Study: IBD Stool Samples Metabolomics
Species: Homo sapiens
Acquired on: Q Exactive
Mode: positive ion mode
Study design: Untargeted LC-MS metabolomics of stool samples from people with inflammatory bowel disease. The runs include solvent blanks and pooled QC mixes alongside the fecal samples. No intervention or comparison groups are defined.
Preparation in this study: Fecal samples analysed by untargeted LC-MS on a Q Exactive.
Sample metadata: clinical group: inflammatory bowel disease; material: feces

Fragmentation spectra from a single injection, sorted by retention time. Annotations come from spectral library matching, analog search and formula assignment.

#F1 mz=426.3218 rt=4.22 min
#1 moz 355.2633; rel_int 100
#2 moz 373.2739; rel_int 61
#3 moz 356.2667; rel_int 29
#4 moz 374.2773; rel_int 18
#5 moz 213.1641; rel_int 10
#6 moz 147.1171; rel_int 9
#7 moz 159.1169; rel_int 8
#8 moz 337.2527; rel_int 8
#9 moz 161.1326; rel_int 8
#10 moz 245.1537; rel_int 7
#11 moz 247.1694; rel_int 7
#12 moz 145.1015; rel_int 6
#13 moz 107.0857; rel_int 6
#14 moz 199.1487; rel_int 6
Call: cholic acid, C24H40O5, [M+NH4]+, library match (level 2). SMILES C12CC(O)CCC1(C)C1CC(O)C3(C)C(C(C)CCC(=O)O)CCC3C1C(O)C2.
Assigned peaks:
373.2739: C24H37O3+ (2 H2O + NH3 lost)
355.2633: C24H35O2+ (H9NO3 lost)
337.2527: C24H33O+ (H11NO4 lost)
213.1641: C16H21+
199.1487: C15H19+
161.1326: C12H17+
159.1169: C12H15+
147.1171: C11H15+
145.1015: C11H13+
107.0857: C8H11+

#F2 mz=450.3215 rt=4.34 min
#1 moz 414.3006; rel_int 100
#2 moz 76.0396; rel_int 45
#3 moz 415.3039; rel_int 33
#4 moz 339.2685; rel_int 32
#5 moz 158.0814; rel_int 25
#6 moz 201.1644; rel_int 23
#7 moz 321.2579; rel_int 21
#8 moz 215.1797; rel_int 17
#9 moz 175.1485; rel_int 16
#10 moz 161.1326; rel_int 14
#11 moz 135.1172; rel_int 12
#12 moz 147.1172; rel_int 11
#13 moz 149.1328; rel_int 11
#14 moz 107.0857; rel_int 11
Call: [M+H]+ of Glycoursodeoxycholic acid (C26H43NO5); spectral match. CC(CCC(=O)NCC(=O)O)C1CCC2C3C(O)CC4CC(O)CCC4(C)C3CCC12C.
Assigned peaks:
414.3006: C26H40NO3+ (2 H2O lost)
339.2685: C24H35O+
321.2579: C24H33+
215.1797: C16H23+
201.1644: C15H21+
175.1485: C13H19+
161.1326: C12H17+
158.0814: C7H12NO3+ (*C(C)CCC(=O)NCC(=O)O)
149.1328: C11H17+
147.1172: C11H15+
135.1172: C10H15+
107.0857: C8H11+
76.0396: C2H6NO2+

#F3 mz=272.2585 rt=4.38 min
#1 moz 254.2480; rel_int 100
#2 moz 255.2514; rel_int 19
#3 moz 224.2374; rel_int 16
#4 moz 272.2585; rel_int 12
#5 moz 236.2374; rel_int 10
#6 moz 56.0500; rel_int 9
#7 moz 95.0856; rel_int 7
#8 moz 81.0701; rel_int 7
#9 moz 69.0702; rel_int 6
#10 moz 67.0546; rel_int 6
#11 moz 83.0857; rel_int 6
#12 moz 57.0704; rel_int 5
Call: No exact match. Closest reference: SPB 17:1;O2 ([M+H]+ 286.2741), shifted by -14.0157 (-CH2). So [M+H]+ of C16H33NO2. Reads as one CH2 fewer (demethylated form or lower homolog). The formula is firmer than the structure.
Assigned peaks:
272.2585: precursor
254.2480: C16H32NO+ (H2O lost)
236.2374: C16H30N+ (2 H2O lost)
224.2374: C15H30N+ (CH4O2 lost)
95.0856: C7H11+
83.0857: C6H11+
81.0701: C6H9+
69.0702: C5H9+
67.0546: C5H7+
57.0704: C4H9+
56.0500: C3H6N+

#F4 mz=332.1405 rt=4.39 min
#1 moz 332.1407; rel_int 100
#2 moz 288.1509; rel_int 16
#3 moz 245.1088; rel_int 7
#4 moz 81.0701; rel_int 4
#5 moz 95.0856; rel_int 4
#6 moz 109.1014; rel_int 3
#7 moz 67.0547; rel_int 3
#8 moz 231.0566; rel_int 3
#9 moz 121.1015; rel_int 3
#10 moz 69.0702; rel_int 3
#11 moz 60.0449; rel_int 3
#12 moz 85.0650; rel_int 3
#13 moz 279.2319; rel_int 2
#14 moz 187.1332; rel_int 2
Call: Ion C17H19FN3O3+, likely [M+H]+ of C17H18FN3O3; structure open.
Assigned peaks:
332.1407: precursor
288.1509: C16H19FN3O+ (CO2 lost)
231.0566: C12H8FN2O2+
121.1015: C9H13+
109.1014: C8H13+
95.0856: C7H11+
85.0650: C5H9O+
81.0701: C6H9+
69.0702: C5H9+
67.0547: C5H7+
60.0449: C2H6NO+

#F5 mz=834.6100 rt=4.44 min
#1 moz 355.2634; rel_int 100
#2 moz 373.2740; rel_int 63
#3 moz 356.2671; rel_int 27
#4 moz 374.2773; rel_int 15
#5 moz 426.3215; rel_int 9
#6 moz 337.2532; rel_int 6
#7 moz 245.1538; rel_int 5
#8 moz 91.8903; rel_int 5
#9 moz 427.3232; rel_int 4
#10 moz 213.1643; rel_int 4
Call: The ion is C48H84NO10+.
Assigned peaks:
426.3215: C24H44NO5+
373.2740: C24H37O3+
355.2634: C24H35O2+
337.2532: C24H33O+
245.1538: C16H21O2+
213.1643: C16H21+

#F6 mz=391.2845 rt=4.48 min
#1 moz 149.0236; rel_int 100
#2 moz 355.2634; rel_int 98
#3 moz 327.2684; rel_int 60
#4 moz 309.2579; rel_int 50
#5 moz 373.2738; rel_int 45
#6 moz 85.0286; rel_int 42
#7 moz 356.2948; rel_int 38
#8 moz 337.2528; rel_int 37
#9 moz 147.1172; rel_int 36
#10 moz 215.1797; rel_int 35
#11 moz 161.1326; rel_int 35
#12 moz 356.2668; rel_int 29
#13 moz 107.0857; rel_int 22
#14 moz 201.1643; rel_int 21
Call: The ion is C24H39O4+.
Assigned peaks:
373.2738: C24H37O3+ (H2O lost)
355.2634: C24H35O2+ (2 H2O lost)
337.2528: C24H33O+ (3 H2O lost)
327.2684: C23H35O+ (CH2O2 + H2O lost)
309.2579: C23H33+ (CH6O4 lost)
215.1797: C16H23+
201.1643: C15H21+
161.1326: C12H17+
149.0236: C8H5O3+
147.1172: C11H15+
107.0857: C8H11+
85.0286: C4H5O2+

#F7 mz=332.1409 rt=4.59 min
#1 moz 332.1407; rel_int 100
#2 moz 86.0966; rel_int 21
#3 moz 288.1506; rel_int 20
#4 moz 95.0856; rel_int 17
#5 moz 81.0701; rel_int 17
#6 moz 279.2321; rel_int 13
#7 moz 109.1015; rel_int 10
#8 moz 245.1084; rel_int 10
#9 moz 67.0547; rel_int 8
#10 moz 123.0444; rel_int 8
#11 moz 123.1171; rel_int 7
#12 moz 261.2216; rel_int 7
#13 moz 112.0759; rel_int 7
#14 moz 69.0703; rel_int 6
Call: Ion C17H19FN3O3+, likely [M+H]+ of C17H18FN3O3; structure open.
Assigned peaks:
332.1407: precursor
288.1506: C16H19FN3O+ (CO2 lost)
123.1171: C9H15+
123.0444: C7H7O2+
112.0759: C6H10NO+
109.1015: C8H13+
95.0856: C7H11+
86.0966: C5H12N+
81.0701: C6H9+
69.0703: C5H9+
67.0547: C5H7+

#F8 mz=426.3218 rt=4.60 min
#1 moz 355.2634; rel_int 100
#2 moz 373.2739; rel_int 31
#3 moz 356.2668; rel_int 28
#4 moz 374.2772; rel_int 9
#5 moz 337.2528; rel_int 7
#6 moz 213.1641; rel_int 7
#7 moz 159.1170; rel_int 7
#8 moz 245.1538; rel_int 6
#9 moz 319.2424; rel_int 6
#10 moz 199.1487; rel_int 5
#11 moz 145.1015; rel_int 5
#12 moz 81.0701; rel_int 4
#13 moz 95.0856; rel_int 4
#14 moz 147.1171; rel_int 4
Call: Putatively cholic acid (C24H40O5, [M+NH4]+): CC(CCC(=O)O)C1CCC2C3C(O)CC4CC(O)CCC4(C)C3CC(O)C12C.
Assigned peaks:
373.2739: C24H37O3+ (2 H2O + NH3 lost)
355.2634: C24H35O2+ (H9NO3 lost)
337.2528: C24H33O+ (H11NO4 lost)
213.1641: C16H21+
199.1487: C15H19+
159.1170: C12H15+
147.1171: C11H15+
145.1015: C11H13+
95.0856: C7H11+
81.0701: C6H9+
